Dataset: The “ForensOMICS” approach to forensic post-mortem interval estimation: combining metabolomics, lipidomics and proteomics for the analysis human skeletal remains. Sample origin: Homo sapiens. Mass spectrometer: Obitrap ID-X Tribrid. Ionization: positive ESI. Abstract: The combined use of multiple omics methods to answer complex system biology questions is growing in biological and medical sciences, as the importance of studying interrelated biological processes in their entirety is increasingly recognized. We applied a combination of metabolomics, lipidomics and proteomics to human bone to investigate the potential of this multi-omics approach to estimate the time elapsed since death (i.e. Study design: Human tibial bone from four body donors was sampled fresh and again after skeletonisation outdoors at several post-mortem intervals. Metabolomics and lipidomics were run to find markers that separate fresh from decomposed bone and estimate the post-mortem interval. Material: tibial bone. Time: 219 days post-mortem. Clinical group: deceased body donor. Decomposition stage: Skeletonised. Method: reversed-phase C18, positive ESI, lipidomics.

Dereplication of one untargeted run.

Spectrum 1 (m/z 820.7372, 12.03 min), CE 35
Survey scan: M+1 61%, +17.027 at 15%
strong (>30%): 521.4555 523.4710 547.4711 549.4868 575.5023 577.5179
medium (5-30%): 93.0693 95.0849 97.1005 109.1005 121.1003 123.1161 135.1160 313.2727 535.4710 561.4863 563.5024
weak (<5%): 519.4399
triacylglycerol; TG 48:2; C51H94O6; [M+NH4]+.
Fragment ions: 93.0693 C7H9+; 95.0849 C7H11+; 97.1005 C7H13+; 109.1005 C8H13+; 121.1003 C9H13+; 123.1161 C9H15+; 135.1160 C10H15+; 313.2727 C19H37O3+; 519.4399 C33H59O4+; 521.4555 C33H61O4+; 523.4710 C33H63O4+; 535.4710 C34H63O4+; 547.4711 C35H63O4+; 549.4868 C35H65O4+; 561.4863 C36H65O4+; 563.5024 C36H67O4+; 575.5023 C37H67O4+; 577.5179 C37H69O4+

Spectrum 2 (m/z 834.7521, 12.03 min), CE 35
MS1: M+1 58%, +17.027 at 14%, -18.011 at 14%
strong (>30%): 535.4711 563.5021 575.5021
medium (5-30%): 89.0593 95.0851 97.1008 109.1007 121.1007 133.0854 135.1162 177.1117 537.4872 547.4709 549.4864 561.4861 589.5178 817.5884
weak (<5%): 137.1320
[M+NH4]+ of TG 49:2, C52H96O6 (rule-based lipid annotation). Sum composition; the individual chains are not resolved.
Fragment ions: 95.0851 C7H11+; 97.1008 C7H13+; 109.1007 C8H13+; 121.1007 C9H13+; 135.1162 C10H15+; 137.1320 C10H17+; 535.4711 C34H63O4+; 537.4872 C34H65O4+; 547.4709 C35H63O4+; 549.4864 C35H65O4+; 561.4861 C36H65O4+; 563.5021 C36H67O4+; 575.5021 C37H67O4+; 589.5178 C38H69O4+

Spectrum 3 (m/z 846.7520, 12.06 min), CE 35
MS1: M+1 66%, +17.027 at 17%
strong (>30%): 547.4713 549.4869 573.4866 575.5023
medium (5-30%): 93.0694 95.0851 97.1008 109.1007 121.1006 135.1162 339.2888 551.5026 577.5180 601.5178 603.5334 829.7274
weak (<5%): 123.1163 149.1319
Lipid: TG 50:3 (C53H96O6, [M+NH4]+).
Fragment ions: 93.0694 C7H9+; 95.0851 C7H11+; 97.1008 C7H13+; 109.1007 C8H13+; 121.1006 C9H13+; 123.1163 C9H15+; 135.1162 C10H15+; 149.1319 C11H17+; 339.2888 C21H39O3+; 547.4713 C35H63O4+; 549.4869 C35H65O4+; 551.5026 C35H67O4+; 573.4866 C37H65O4+; 575.5023 C37H67O4+; 577.5180 C37H69O4+; 601.5178 C39H69O4+; 603.5334 C39H71O4+; 829.7274 C53H97O6+

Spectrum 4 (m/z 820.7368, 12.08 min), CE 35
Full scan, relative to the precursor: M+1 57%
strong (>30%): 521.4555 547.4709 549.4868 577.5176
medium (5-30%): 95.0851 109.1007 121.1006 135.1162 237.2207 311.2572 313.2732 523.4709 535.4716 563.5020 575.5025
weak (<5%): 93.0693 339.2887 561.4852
Level 3: TG 48:2 | C51H94O6 | [M+NH4]+.
Fragment ions: 93.0693 C7H9+; 95.0851 C7H11+; 109.1007 C8H13+; 121.1006 C9H13+; 135.1162 C10H15+; 237.2207 C16H29O+; 311.2572 C19H35O3+; 313.2732 C19H37O3+; 339.2887 C21H39O3+; 521.4555 C33H61O4+; 523.4709 C33H63O4+; 535.4716 C34H63O4+; 547.4709 C35H63O4+; 549.4868 C35H65O4+; 561.4852 C36H65O4+; 563.5020 C36H67O4+; 575.5025 C37H67O4+; 577.5176 C37H69O4+

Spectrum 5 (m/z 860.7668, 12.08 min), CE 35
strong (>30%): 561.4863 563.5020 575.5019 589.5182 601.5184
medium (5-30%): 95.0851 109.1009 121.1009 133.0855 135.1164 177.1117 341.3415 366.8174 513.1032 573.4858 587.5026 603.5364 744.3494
Ion C54H102NO6+, likely [M+NH4]+ of C54H98O6; structure open.
Fragment ions: 95.0851 C7H11+; 109.1009 C8H13+; 121.1009 C9H13+; 135.1164 C10H15+; 341.3415 C22H45O2+; 561.4863 C36H65O4+; 563.5020 C36H67O4+; 573.4858 C37H65O4+; 575.5019 C37H67O4+; 587.5026 C38H67O4+; 589.5182 C38H69O4+; 601.5184 C39H69O4+

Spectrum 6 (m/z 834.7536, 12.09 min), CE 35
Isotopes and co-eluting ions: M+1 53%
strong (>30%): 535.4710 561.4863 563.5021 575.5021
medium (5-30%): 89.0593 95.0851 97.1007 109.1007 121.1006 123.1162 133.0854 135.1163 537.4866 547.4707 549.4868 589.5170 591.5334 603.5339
[M+NH4]+ of TG 49:2, C52H96O6 (rule-based lipid annotation).
Fragment ions: 95.0851 C7H11+; 97.1007 C7H13+; 109.1007 C8H13+; 121.1006 C9H13+; 123.1162 C9H15+; 135.1163 C10H15+; 535.4710 C34H63O4+; 537.4866 C34H65O4+; 547.4707 C35H63O4+; 549.4868 C35H65O4+; 561.4863 C36H65O4+; 563.5021 C36H67O4+; 575.5021 C37H67O4+; 589.5170 C38H69O4+; 591.5334 C38H71O4+; 603.5339 C39H71O4+

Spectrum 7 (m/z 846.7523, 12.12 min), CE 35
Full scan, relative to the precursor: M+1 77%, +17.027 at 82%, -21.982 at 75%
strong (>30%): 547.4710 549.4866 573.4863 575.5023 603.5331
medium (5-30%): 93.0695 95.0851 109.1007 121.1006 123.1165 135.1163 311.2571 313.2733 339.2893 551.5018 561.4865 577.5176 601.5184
[M+NH4]+ of TG 50:3, C53H96O6 (rule-based lipid annotation).
Fragment ions: 93.0695 C7H9+; 95.0851 C7H11+; 109.1007 C8H13+; 121.1006 C9H13+; 123.1165 C9H15+; 135.1163 C10H15+; 311.2571 C19H35O3+; 313.2733 C19H37O3+; 339.2893 C21H39O3+; 547.4710 C35H63O4+; 549.4866 C35H65O4+; 551.5018 C35H67O4+; 561.4865 C36H65O4+; 573.4863 C37H65O4+; 575.5023 C37H67O4+; 577.5176 C37H69O4+; 601.5184 C39H69O4+; 603.5331 C39H71O4+

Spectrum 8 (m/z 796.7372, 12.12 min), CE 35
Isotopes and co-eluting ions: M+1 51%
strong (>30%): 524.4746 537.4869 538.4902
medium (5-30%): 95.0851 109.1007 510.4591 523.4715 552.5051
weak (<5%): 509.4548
[M+NH4]+ of TG 46:0, C49H94O6 (rule-based lipid annotation).
Fragment ions: 95.0851 C7H11+; 109.1007 C8H13+; 509.4548 C32H61O4+; 523.4715 C33H63O4+; 537.4869 C34H65O4+

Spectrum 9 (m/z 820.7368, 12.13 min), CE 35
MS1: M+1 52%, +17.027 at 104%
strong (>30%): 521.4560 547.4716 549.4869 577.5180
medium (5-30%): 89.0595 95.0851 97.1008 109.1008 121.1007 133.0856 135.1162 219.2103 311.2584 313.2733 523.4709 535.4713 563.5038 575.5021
Level 3: TG 48:2 | C51H94O6 | [M+NH4]+.
Fragment ions: 95.0851 C7H11+; 97.1008 C7H13+; 109.1008 C8H13+; 121.1007 C9H13+; 135.1162 C10H15+; 219.2103 C16H27+; 313.2733 C19H37O3+; 521.4560 C33H61O4+; 523.4709 C33H63O4+; 535.4713 C34H63O4+; 547.4716 C35H63O4+; 549.4869 C35H65O4+; 563.5038 C36H67O4+; 575.5021 C37H67O4+; 577.5180 C37H69O4+

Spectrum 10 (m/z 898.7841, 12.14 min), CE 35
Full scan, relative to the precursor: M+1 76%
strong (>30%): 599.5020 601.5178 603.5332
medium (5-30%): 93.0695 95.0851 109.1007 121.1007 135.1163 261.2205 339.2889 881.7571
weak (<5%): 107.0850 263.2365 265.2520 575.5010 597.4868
Lipid: TG 54:5 (C57H100O6, [M+NH4]+).
Fragment ions: 93.0695 C7H9+; 95.0851 C7H11+; 107.0850 C8H11+; 109.1007 C8H13+; 121.1007 C9H13+; 135.1163 C10H15+; 261.2205 C18H29O+; 263.2365 C18H31O+; 265.2520 C18H33O+; 339.2889 C21H39O3+; 575.5010 C37H67O4+; 597.4868 C39H65O4+; 599.5020 C39H67O4+; 601.5178 C39H69O4+; 603.5332 C39H71O4+; 881.7571 C57H101O6+

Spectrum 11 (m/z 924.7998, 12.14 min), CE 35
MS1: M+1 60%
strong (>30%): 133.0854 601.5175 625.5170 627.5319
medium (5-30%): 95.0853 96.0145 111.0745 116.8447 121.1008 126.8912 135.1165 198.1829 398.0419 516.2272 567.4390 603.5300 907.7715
triacylglycerol; TG 56:6; C59H102O6; [M+NH4]+.
Fragment ions: 95.0853 C7H11+; 121.1008 C9H13+; 135.1165 C10H15+; 567.4390 C37H59O4+; 601.5175 C39H69O4+; 625.5170 C41H69O4+; 627.5319 C41H71O4+; 907.7715 C59H103O6+

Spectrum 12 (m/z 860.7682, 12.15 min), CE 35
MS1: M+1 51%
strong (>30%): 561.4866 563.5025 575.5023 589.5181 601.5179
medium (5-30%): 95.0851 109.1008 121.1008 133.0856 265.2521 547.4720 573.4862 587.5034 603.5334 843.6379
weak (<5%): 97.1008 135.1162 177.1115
Lipid: TG 51:3 (C54H98O6, [M+NH4]+).
Fragment ions: 95.0851 C7H11+; 97.1008 C7H13+; 109.1008 C8H13+; 121.1008 C9H13+; 135.1162 C10H15+; 265.2521 C18H33O+; 547.4720 C35H63O4+; 561.4866 C36H65O4+; 563.5025 C36H67O4+; 573.4862 C37H65O4+; 575.5023 C37H67O4+; 587.5034 C38H67O4+; 589.5181 C38H69O4+; 601.5179 C39H69O4+; 603.5334 C39H71O4+

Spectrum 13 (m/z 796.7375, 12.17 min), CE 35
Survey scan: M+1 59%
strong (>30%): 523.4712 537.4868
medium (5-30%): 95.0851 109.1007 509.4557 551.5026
triacylglycerol; TG 46:0; C49H94O6; [M+NH4]+.
Fragment ions: 95.0851 C7H11+; 109.1007 C8H13+; 509.4557 C32H61O4+; 523.4712 C33H63O4+; 537.4868 C34H65O4+; 551.5026 C35H67O4+

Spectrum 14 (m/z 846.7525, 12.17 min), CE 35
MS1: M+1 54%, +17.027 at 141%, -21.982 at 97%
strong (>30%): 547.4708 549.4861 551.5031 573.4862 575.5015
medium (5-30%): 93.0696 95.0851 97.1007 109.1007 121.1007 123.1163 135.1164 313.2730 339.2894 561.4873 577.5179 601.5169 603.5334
Lipid: TG 50:3 (C53H96O6, [M+NH4]+).
Fragment ions: 93.0696 C7H9+; 95.0851 C7H11+; 97.1007 C7H13+; 109.1007 C8H13+; 121.1007 C9H13+; 123.1163 C9H15+; 135.1164 C10H15+; 313.2730 C19H37O3+; 339.2894 C21H39O3+; 547.4708 C35H63O4+; 549.4861 C35H65O4+; 551.5031 C35H67O4+; 561.4873 C36H65O4+; 573.4862 C37H65O4+; 575.5015 C37H67O4+; 577.5179 C37H69O4+; 601.5169 C39H69O4+; 603.5334 C39H71O4+

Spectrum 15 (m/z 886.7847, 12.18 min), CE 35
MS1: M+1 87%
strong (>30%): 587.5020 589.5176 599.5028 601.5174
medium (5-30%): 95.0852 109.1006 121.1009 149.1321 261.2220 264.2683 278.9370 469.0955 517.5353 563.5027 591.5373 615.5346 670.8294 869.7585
[M+NH4]+ of TG 53:4, C56H100O6 (rule-based lipid annotation).
Fragment ions: 95.0852 C7H11+; 109.1006 C8H13+; 121.1009 C9H13+; 149.1321 C11H17+; 264.2683 C18H34N+; 563.5027 C36H67O4+; 587.5020 C38H67O4+; 589.5176 C38H69O4+; 599.5028 C39H67O4+; 601.5174 C39H69O4+; 615.5346 C40H71O4+; 869.7585 C56H101O6+

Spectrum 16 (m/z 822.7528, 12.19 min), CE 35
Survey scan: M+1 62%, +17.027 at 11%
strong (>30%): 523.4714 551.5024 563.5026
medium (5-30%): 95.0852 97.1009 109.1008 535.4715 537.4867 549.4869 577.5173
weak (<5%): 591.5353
Level 3: TG 48:1 | C51H96O6 | [M+NH4]+.
Fragment ions: 95.0852 C7H11+; 97.1009 C7H13+; 109.1008 C8H13+; 523.4714 C33H63O4+; 535.4715 C34H63O4+; 537.4867 C34H65O4+; 549.4869 C35H65O4+; 551.5024 C35H67O4+; 563.5026 C36H67O4+; 577.5173 C37H69O4+; 591.5353 C38H71O4+

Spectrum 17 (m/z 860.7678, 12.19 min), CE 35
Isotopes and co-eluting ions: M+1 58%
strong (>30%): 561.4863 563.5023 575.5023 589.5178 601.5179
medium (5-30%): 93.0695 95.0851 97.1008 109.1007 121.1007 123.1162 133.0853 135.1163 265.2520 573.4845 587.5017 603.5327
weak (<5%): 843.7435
Level 3: TG 51:3 | C54H98O6 | [M+NH4]+.
Fragment ions: 93.0695 C7H9+; 95.0851 C7H11+; 97.1008 C7H13+; 109.1007 C8H13+; 121.1007 C9H13+; 123.1162 C9H15+; 135.1163 C10H15+; 265.2520 C18H33O+; 561.4863 C36H65O4+; 563.5023 C36H67O4+; 573.4845 C37H65O4+; 575.5023 C37H67O4+; 587.5017 C38H67O4+; 589.5178 C38H69O4+; 601.5179 C39H69O4+; 603.5327 C39H71O4+; 843.7435 C54H99O6+

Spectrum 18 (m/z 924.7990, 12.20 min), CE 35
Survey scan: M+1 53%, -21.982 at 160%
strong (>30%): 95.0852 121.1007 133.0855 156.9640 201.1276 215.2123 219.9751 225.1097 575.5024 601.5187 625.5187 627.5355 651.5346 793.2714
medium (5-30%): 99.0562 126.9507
Ion C59H106NO6+, likely [M+NH4]+ of C59H102O6; structure open. Class: Glycerolipids.
Fragment ions: 95.0852 C7H11+; 121.1007 C9H13+; 201.1276 C14H17O+; 575.5024 C37H67O4+; 601.5187 C39H69O4+; 625.5187 C41H69O4+; 651.5346 C43H71O4+

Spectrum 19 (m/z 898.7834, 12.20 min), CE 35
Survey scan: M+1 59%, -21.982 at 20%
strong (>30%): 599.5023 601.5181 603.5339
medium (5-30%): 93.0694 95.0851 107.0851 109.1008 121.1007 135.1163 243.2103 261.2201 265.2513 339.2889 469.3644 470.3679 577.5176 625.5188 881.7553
triacylglycerol; TG 54:5; C57H100O6; [M+NH4]+.
Fragment ions: 93.0694 C7H9+; 95.0851 C7H11+; 107.0851 C8H11+; 109.1008 C8H13+; 121.1007 C9H13+; 135.1163 C10H15+; 243.2103 C18H27+; 261.2201 C18H29O+; 265.2513 C18H33O+; 339.2889 C21H39O3+; 469.3644 C31H49O3+; 577.5176 C37H69O4+; 599.5023 C39H67O4+; 601.5181 C39H69O4+; 603.5339 C39H71O4+; 625.5188 C41H69O4+; 881.7553 C57H101O6+

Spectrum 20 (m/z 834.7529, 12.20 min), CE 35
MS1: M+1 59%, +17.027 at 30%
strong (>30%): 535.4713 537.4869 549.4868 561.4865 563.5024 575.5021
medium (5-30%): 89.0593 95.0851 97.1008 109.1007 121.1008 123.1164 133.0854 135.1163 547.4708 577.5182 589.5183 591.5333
triacylglycerol; TG 49:2; C52H96O6; [M+NH4]+.
Fragment ions: 95.0851 C7H11+; 97.1008 C7H13+; 109.1007 C8H13+; 121.1008 C9H13+; 123.1164 C9H15+; 135.1163 C10H15+; 535.4713 C34H63O4+; 537.4869 C34H65O4+; 547.4708 C35H63O4+; 549.4868 C35H65O4+; 561.4865 C36H65O4+; 563.5024 C36H67O4+; 575.5021 C37H67O4+; 577.5182 C37H69O4+; 589.5183 C38H69O4+; 591.5333 C38H71O4+

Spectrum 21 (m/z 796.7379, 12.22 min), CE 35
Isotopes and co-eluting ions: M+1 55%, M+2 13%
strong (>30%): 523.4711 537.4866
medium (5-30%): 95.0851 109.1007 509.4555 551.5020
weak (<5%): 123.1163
[M+NH4]+ of TG 46:0, C49H94O6 (rule-based lipid annotation).
Fragment ions: 95.0851 C7H11+; 109.1007 C8H13+; 123.1163 C9H15+; 509.4555 C32H61O4+; 523.4711 C33H63O4+; 537.4866 C34H65O4+; 551.5020 C35H67O4+

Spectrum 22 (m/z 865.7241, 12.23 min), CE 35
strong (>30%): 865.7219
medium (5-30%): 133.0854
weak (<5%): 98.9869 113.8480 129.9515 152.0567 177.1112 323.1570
Tentative composition C54H98NaO6+.

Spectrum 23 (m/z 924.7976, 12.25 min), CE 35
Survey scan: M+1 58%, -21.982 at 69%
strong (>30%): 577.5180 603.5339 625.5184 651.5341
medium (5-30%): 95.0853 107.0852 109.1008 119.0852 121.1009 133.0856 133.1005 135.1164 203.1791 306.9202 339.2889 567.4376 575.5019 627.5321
triacylglycerol; TG 56:6; C59H102O6; [M+NH4]+.
Fragment ions: 95.0853 C7H11+; 107.0852 C8H11+; 109.1008 C8H13+; 119.0852 C9H11+; 121.1009 C9H13+; 135.1164 C10H15+; 203.1791 C15H23+; 339.2889 C21H39O3+; 567.4376 C37H59O4+; 575.5019 C37H67O4+; 577.5180 C37H69O4+; 603.5339 C39H71O4+; 625.5184 C41H69O4+; 627.5321 C41H71O4+; 651.5341 C43H71O4+

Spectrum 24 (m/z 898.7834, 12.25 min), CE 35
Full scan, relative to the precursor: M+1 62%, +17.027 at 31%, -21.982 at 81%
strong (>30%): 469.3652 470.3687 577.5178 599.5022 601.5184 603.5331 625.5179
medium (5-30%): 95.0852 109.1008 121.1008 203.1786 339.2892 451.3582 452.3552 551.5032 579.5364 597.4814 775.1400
[M+NH4]+ of TG 54:5, C57H100O6 (rule-based lipid annotation).
Fragment ions: 95.0852 C7H11+; 109.1008 C8H13+; 121.1008 C9H13+; 203.1786 C15H23+; 339.2892 C21H39O3+; 469.3652 C31H49O3+; 551.5032 C35H67O4+; 577.5178 C37H69O4+; 579.5364 C40H69NO+•; 599.5022 C39H67O4+; 601.5184 C39H69O4+; 603.5331 C39H71O4+; 625.5179 C41H69O4+

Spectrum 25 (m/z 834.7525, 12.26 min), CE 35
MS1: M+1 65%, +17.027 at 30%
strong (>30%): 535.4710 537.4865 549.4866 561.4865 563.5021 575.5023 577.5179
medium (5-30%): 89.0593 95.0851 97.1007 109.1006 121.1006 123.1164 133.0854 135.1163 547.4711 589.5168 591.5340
triacylglycerol; TG 49:2; C52H96O6; [M+NH4]+.
Fragment ions: 95.0851 C7H11+; 97.1007 C7H13+; 109.1006 C8H13+; 121.1006 C9H13+; 123.1164 C9H15+; 135.1163 C10H15+; 535.4710 C34H63O4+; 537.4865 C34H65O4+; 547.4711 C35H63O4+; 549.4866 C35H65O4+; 561.4865 C36H65O4+; 563.5021 C36H67O4+; 575.5023 C37H67O4+; 577.5179 C37H69O4+; 589.5168 C38H69O4+; 591.5340 C38H71O4+

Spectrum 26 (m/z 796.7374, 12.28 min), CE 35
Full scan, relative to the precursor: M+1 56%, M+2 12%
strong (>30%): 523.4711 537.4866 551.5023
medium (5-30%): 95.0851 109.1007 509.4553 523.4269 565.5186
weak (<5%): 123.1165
Level 3: TG 46:0 | C49H94O6 | [M+NH4]+. Only the total of carbons and double bonds is known.
Fragment ions: 95.0851 C7H11+; 109.1007 C8H13+; 123.1165 C9H15+; 509.4553 C32H61O4+; 523.4711 C33H63O4+; 537.4866 C34H65O4+; 551.5023 C35H67O4+; 565.5186 C36H69O4+

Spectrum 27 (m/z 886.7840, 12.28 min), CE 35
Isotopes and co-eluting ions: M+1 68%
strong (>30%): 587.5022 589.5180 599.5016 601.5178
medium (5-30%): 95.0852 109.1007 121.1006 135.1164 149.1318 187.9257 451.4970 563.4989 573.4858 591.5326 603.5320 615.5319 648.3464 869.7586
Lipid: TG 53:4 (C56H100O6, [M+NH4]+).
Fragment ions: 95.0852 C7H11+; 109.1007 C8H13+; 121.1006 C9H13+; 135.1164 C10H15+; 149.1318 C11H17+; 573.4858 C37H65O4+; 587.5022 C38H67O4+; 589.5180 C38H69O4+; 591.5326 C38H71O4+; 599.5016 C39H67O4+; 601.5178 C39H69O4+; 603.5320 C39H71O4+; 615.5319 C40H71O4+; 869.7586 C56H101O6+

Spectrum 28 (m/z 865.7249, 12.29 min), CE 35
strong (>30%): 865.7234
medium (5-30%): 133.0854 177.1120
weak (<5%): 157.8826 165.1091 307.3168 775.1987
Tentative composition C54H98NaO6+.

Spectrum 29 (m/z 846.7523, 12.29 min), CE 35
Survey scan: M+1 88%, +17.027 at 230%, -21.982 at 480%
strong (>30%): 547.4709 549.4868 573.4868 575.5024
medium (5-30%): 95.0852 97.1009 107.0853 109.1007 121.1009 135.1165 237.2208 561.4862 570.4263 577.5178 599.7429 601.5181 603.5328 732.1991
Ion C53H100NO6+, likely [M+NH4]+ of C53H96O6; structure open. Class: Glycerolipids.
Fragment ions: 95.0852 C7H11+; 97.1009 C7H13+; 107.0853 C8H11+; 109.1007 C8H13+; 121.1009 C9H13+; 135.1165 C10H15+; 237.2208 C16H29O+; 547.4709 C35H63O4+; 549.4868 C35H65O4+; 561.4862 C36H65O4+; 573.4868 C37H65O4+; 575.5024 C37H67O4+; 577.5178 C37H69O4+; 601.5181 C39H69O4+; 603.5328 C39H71O4+
